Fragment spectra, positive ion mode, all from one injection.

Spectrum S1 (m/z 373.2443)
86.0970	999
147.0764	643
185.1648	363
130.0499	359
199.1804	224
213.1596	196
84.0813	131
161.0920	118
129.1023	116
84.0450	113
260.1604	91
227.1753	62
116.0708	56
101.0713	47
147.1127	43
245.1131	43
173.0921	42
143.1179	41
Ion C17H33N4O5+, likely [M+H]+ of C17H32N4O5; structure open. RT 2.3 min.
Annotated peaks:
84.0450: C4H6NO+
84.0813: C5H10N+
86.0970: C5H12N+
101.0713: C4H9N2O+
116.0708: C5H10NO2+
129.1023: C6H13N2O+
130.0499: C5H8NO3+
143.1179: C7H15N2O+
147.0764: C5H11N2O3+
147.1127: C6H15N2O2+
161.0920: C6H13N2O3+
173.0921: C7H13N2O3+
185.1648: C10H21N2O+
199.1804: C11H23N2O+
213.1596: C11H21N2O2+
227.1753: C12H23N2O2+
245.1131: C10H17N2O5+
260.1604: C11H22N3O4+

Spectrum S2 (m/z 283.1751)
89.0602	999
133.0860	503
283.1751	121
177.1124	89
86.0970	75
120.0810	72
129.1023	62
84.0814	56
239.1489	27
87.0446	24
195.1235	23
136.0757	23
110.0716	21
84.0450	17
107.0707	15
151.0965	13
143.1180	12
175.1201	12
Putatively Hexaethylene glycol (C12H26O7, [M+H]+): OCCOCCOCCOCCOCCOCCO. Class: Organic oxygen compounds > Organooxygen compounds. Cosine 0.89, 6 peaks. RT 2.9 min.
Annotated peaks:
87.0446: C4H7O2+
89.0602: C4H9O2+
151.0965: C6H15O4+
177.1124: C8H17O4+
195.1235: C8H19O5+ loss of C4H8O2
239.1489: C10H23O6+ loss of C2H4O
283.1751: C12H27O7+ (precursor)

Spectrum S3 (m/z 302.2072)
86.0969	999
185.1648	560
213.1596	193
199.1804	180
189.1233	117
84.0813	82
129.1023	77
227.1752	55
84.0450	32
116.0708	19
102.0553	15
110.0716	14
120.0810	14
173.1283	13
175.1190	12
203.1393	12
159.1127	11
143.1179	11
Ion C14H28N3O4+, likely [M+H]+ of C14H27N3O4; structure open. Class: Polypeptides. RT 2.4 min.
Annotated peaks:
84.0813: C5H10N+
86.0969: C5H12N+
129.1023: C6H13N2O+
185.1648: C10H21N2O+
189.1233: C8H17N2O3+
199.1804: C11H23N2O+
213.1596: C11H21N2O2+ loss of C3H7NO2
227.1752: C12H23N2O2+ loss of C2H5NO2

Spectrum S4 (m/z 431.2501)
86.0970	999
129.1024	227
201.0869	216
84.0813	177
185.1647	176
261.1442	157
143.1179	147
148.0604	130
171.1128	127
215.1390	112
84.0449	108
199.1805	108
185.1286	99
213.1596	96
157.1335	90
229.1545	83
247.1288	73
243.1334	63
Ion C19H35N4O7+, likely [M+H]+ of C19H34N4O7; structure open. RT 2.8 min.
Annotated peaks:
84.0449: C4H6NO+
84.0813: C5H10N+
86.0970: C5H12N+
129.1024: C6H13N2O+
143.1179: C7H15N2O+
148.0604: C5H10NO4+
157.1335: C8H17N2O+
171.1128: C8H15N2O2+
185.1286: C9H17N2O2+
185.1647: C10H21N2O+
199.1805: C11H23N2O+
201.0869: C8H13N2O4+
213.1596: C11H21N2O2+
215.1390: C10H19N2O3+
229.1545: C11H21N2O3+
243.1334: C11H19N2O4+
247.1288: C10H19N2O5+
261.1442: C11H21N2O5+

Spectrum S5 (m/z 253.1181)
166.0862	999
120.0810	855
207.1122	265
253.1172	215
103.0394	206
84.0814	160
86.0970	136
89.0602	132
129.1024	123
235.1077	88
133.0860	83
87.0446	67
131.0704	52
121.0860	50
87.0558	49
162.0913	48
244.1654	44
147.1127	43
Tentative: Ser-phe (C12H16N2O4, [M+H]+), C(=O)(O)C(Cc1ccccc1)NC(=O)C(N)CO, or a close isomer. Compound class: Carboxylic acids and derivatives. RT 2.3 min.
Annotated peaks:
84.0814: C5H10N+
86.0970: C5H12N+
87.0558: C3H7N2O+
120.0810: C8H10N+
129.1024: C6H13N2O+
162.0913: C10H12NO+ loss of C2H5NO3
166.0862: C9H12NO2+ loss of C3H5NO2
207.1122: C11H15N2O2+ loss of CH2O2
235.1077: C12H15N2O3+ loss of H2O
253.1172: C12H17N2O4+ (precursor)

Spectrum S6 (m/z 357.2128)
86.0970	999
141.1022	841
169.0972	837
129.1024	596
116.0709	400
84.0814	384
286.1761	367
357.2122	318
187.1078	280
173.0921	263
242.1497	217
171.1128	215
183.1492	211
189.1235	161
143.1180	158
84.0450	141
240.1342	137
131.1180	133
Ion C16H29N4O5+, likely [M+H]+ of C16H28N4O5; structure open. Class: Polypeptides. RT 2.3 min.
Annotated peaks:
84.0450: C4H6NO+
84.0814: C5H10N+
86.0970: C5H12N+
116.0709: C5H10NO2+
129.1024: C6H13N2O+
131.1180: C6H15N2O+
141.1022: C7H13N2O+
143.1180: C7H15N2O+
169.0972: C8H13N2O2+
171.1128: C8H15N2O2+
173.0921: C7H13N2O3+
183.1492: C10H19N2O+
187.1078: C8H15N2O3+
189.1235: C8H17N2O3+
240.1342: C11H18N3O3+
242.1497: C11H20N3O3+
286.1761: C13H24N3O4+ loss of C3H5NO
357.2122: C16H29N4O5+ (precursor)

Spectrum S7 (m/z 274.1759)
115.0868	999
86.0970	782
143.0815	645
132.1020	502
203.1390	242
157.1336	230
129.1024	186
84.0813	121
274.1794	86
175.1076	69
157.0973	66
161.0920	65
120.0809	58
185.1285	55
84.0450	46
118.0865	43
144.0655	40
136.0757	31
Ion C12H24N3O4+, likely [M+H]+ of C12H23N3O4; structure open. RT 2.4 min.
Annotated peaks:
84.0450: C4H6NO+
84.0813: C5H10N+
86.0970: C5H12N+
115.0868: C5H11N2O+
118.0865: C5H12NO2+
120.0809: C8H10N+
129.1024: C6H13N2O+
132.1020: C6H14NO2+
143.0815: C6H11N2O2+
157.0973: C7H13N2O2+
157.1336: C8H17N2O+
161.0920: C6H13N2O3+
175.1076: C7H15N2O3+ loss of C5H9NO
185.1285: C9H17N2O2+ loss of C3H7NO2
203.1390: C9H19N2O3+ loss of C3H5NO
Candidates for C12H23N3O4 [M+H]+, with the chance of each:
Ala-Ala-Leu, CC(C)CC(NC(=O)C(C)NC(=O)C(C)N)C(=O)O (19%)
Ala-Ala-Ile, CCC(C)C(NC(=O)C(C)NC(=O)C(C)N)C(=O)O (14%)
other (67%)

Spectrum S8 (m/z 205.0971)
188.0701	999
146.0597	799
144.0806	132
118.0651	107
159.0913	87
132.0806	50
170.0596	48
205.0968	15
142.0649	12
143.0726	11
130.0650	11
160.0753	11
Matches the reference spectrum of Tryptophan. Formula C11H12N2O2, ion [M+H]+, structure NC(Cc1c[nH]c2ccccc12)C(=O)O. The spectrum does not separate it from O=C(O)CNCc1c[nH]c2ccccc12. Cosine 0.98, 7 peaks. RT 2.4 min.
Annotated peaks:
118.0651: C8H8N+ loss of C3H5NO2
130.0650: C9H8N+ loss of C2H5NO2
132.0806: C9H10N+ loss of C2H3NO2
142.0649: C10H8N+ loss of CH5NO2
144.0806: C10H10N+ loss of CH3NO2
146.0597: C9H8NO+ loss of C2H5NO
159.0913: C10H11N2+ loss of CH2O2
160.0753: C10H10NO+ loss of CH3NO
170.0596: C11H8NO+ loss of H2O + NH3
188.0701: C11H10NO2+ loss of NH3
205.0968: C11H13N2O2+ (precursor)

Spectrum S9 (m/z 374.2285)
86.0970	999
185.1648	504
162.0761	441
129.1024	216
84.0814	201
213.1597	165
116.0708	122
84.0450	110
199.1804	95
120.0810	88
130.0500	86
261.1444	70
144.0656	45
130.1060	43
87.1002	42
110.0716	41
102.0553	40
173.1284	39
Ion C17H32N3O6+, likely [M+H]+ of C17H31N3O6; structure open. RT 3.2 min.
Annotated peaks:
84.0450: C4H6NO+
84.0814: C5H10N+
86.0970: C5H12N+
110.0716: C5H8N3+
116.0708: C5H10NO2+
120.0810: C8H10N+
129.1024: C6H13N2O+
130.0500: C5H8NO3+
144.0656: C6H10NO3+
162.0761: C6H12NO4+
185.1648: C10H21N2O+
199.1804: C11H23N2O+
213.1597: C11H21N2O2+
261.1444: C11H21N2O5+

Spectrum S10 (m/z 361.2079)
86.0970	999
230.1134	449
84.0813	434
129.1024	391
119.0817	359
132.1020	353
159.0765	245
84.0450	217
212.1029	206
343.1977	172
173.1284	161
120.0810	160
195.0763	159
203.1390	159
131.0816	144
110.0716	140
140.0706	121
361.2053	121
Ion C15H29N4O6+, likely [M+H]+ of C15H28N4O6; structure open. RT 2.3 min.
Annotated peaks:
84.0450: C4H6NO+
84.0813: C5H10N+
86.0970: C5H12N+
110.0716: C5H8N3+
119.0817: C4H11N2O2+
120.0810: C8H10N+
129.1024: C6H13N2O+
131.0816: C5H11N2O2+
132.1020: C6H14NO2+
140.0706: C7H10NO2+
159.0765: C6H11N2O3+
173.1284: C8H17N2O2+
195.0763: C9H11N2O3+
203.1390: C9H19N2O3+
212.1029: C9H14N3O3+
230.1134: C9H16N3O4+
343.1977: C15H27N4O5+ loss of H2O
361.2053: C15H29N4O6+ (precursor)

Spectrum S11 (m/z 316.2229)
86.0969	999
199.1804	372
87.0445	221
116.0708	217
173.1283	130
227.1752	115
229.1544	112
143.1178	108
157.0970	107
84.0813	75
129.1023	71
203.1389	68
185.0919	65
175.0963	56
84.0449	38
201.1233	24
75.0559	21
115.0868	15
Ion C15H30N3O4+, likely [M+H]+ of C15H29N3O4; structure open. RT 2.7 min.
Annotated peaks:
84.0813: C5H10N+
86.0969: C5H12N+
87.0445: C4H7O2+
116.0708: C5H10NO2+
129.1023: C6H13N2O+
143.1178: C7H15N2O+
157.0970: C7H13N2O2+
173.1283: C8H17N2O2+
175.0963: C8H15O4+
185.0919: C8H13N2O3+
199.1804: C11H23N2O+
203.1389: C9H19N2O3+
227.1752: C12H23N2O2+ loss of C3H7NO2
229.1544: C11H21N2O3+ loss of C4H9NO
Candidates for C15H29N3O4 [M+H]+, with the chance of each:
Leu-Leu-Ala, CC(C)CC(N)C(=O)NC(CC(C)C)C(=O)NC(C)C(=O)O (13%)
Leu-Ile-Ala, CCC(C)C(NC(=O)C(N)CC(C)C)C(=O)NC(C)C(=O)O (6%)
Ile-Leu-Ala, CCC(C)C(N)C(=O)NC(CC(C)C)C(=O)NC(C)C(=O)O (5%)
Ile-Ile-Ala, CCC(C)C(N)C(=O)NC(C(=O)NC(C)C(=O)O)C(C)CC (4%)
other (72%)

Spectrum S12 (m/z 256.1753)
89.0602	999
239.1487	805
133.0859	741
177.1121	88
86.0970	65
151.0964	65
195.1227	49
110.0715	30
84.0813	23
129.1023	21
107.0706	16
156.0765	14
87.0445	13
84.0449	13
C10H22O6, seen as [M+NH4]+; assigned to pentaethylene glycol, OCCOCCOCCOCCOCCO. Class: Organooxygen compounds. RT 2.4 min.
Annotated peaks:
89.0602: C4H9O2+
151.0964: C6H15O4+
177.1121: C8H17O4+ loss of C2H9NO2
195.1227: C8H19O5+ loss of C2H7NO
239.1487: C10H23O6+ loss of NH3
Candidates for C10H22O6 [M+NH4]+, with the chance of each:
pentaethylene glycol, OCCOCCOCCOCCOCCO (91%)
other (9%)

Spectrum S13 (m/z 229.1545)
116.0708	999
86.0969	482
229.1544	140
Ion C11H21N2O3+, likely [M+H]+ of C11H20N2O3; structure open. Class: Carboxylic acids and derivatives. RT 2.4 min.
Annotated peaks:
86.0969: C5H12N+
116.0708: C5H10NO2+
229.1544: C11H21N2O3+ (precursor)
Candidates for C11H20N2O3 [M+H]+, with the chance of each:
H-Ile-Pro-OH, CCC(C)C(N)C(=O)N1CCCC1C(=O)O (29%)
Leucylproline, CC(C)CC(N)C(=O)N1CCCC1C(=O)O (17%)
other (54%)

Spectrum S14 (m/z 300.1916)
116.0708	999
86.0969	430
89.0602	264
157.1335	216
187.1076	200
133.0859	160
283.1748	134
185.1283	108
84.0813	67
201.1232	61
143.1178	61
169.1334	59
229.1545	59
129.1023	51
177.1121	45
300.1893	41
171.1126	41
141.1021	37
Ion C14H26N3O4+, likely [M+H]+ of C14H25N3O4; structure open. RT 2.4 min.
Annotated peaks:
84.0813: C5H10N+
86.0969: C5H12N+
116.0708: C5H10NO2+
129.1023: C6H13N2O+
143.1178: C7H15N2O+
157.1335: C8H17N2O+
169.1334: C9H17N2O+
171.1126: C8H15N2O2+
185.1283: C9H17N2O2+
187.1076: C8H15N2O3+
201.1232: C9H17N2O3+ loss of C5H9NO
229.1545: C11H21N2O3+ loss of C3H5NO
300.1893: C14H26N3O4+ (precursor)

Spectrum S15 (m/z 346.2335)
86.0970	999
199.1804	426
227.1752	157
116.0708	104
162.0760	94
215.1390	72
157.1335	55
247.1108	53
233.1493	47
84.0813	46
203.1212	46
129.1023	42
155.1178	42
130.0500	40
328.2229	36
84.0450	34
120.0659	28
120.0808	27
Ion C16H32N3O5+, likely [M+H]+ of C16H31N3O5; structure open. RT 2.8 min.
Annotated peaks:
84.0813: C5H10N+
86.0970: C5H12N+
116.0708: C5H10NO2+
129.1023: C6H13N2O+
155.1178: C8H15N2O+
157.1335: C8H17N2O+
162.0760: C6H12NO4+
199.1804: C11H23N2O+
215.1390: C10H19N2O3+
227.1752: C12H23N2O2+
233.1493: C10H21N2O4+

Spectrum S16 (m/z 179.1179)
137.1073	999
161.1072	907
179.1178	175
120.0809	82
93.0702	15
Composition C10H15N2O+; not identified further. Class: Benzene and substituted derivatives. RT 2.9 min.
Annotated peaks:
120.0809: C8H10N+ loss of C2H5NO
137.1073: C8H13N2+ loss of C2H2O
161.1072: C10H13N2+ loss of H2O
179.1178: C10H15N2O+ (precursor)

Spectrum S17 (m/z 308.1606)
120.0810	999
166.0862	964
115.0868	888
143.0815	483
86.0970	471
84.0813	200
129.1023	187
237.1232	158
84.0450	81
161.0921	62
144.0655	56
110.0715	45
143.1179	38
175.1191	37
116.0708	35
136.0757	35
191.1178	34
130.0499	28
Ion C15H22N3O4+, likely [M+H]+ of C15H21N3O4; structure open. RT 3.0 min.
Annotated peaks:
84.0450: C4H6NO+
84.0813: C5H10N+
86.0970: C5H12N+
110.0715: C5H8N3+
115.0868: C5H11N2O+
120.0810: C8H10N+
129.1023: C6H13N2O+
143.0815: C6H11N2O2+
144.0655: C6H10NO3+
161.0921: C6H13N2O3+
166.0862: C9H12NO2+
237.1232: C12H17N2O3+ loss of C3H5NO

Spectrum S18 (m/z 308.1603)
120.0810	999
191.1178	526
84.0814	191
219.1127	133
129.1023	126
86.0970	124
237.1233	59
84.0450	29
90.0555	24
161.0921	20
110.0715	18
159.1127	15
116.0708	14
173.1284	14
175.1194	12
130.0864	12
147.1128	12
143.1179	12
Ion C15H22N3O4+, likely [M+H]+ of C15H21N3O4; structure open. Class: Polypeptides. RT 2.5 min.
Annotated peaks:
84.0814: C5H10N+
86.0970: C5H12N+
120.0810: C8H10N+
129.1023: C6H13N2O+
191.1178: C11H15N2O+
219.1127: C12H15N2O2+ loss of C3H7NO2
237.1233: C12H17N2O3+ loss of C3H5NO
Candidates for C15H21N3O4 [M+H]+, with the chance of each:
Phe-Ala-Ala, CC(NC(=O)C(C)NC(=O)C(N)Cc1ccccc1)C(=O)O (45%)
H-Ala-Phe-Ala-OH, CC(N)C(=O)NC(Cc1ccccc1)C(=O)NC(C)C(=O)O (4%)
other (51%)

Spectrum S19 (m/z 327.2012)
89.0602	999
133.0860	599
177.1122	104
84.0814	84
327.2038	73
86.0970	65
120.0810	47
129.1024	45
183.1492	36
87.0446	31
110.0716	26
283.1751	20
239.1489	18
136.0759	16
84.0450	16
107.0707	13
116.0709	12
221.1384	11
Composition C14H31O8+; not identified further. Class: Organooxygen compounds. RT 3.2 min.
Annotated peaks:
89.0602: C4H9O2+
177.1122: C8H17O4+
327.2038: C14H31O8+ (precursor)

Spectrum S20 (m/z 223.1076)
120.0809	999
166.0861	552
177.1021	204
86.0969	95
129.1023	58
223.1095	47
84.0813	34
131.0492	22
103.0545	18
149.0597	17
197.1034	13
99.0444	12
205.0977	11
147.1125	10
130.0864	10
Putatively Glycyl-L-phenylalanine (C11H14N2O3, [M+H]+): NCC(=O)NC(Cc1ccccc1)C(=O)O Regioisomers cannot be ruled out by MS2. Compound class: Carboxylic acids and derivatives. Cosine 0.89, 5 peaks. RT 2.3 min.
Annotated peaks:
103.0545: C8H7+
120.0809: C8H10N+ phenylalanine immonium
131.0492: C9H7O+ loss of C2H8N2O2
149.0597: C9H9O2+ loss of C2H6N2O
166.0861: C9H12NO2+ loss of C2H3NO
177.1021: C10H13N2O+ loss of CH2O2
205.0977: C11H13N2O2+ loss of H2O
223.1095: C11H15N2O3+ (precursor)

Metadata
Source given for the study: environmental samples
MS platform: Q Exactive
Extract: PPL solid-phase extraction
Material: seawater dissolved organic matter
Title: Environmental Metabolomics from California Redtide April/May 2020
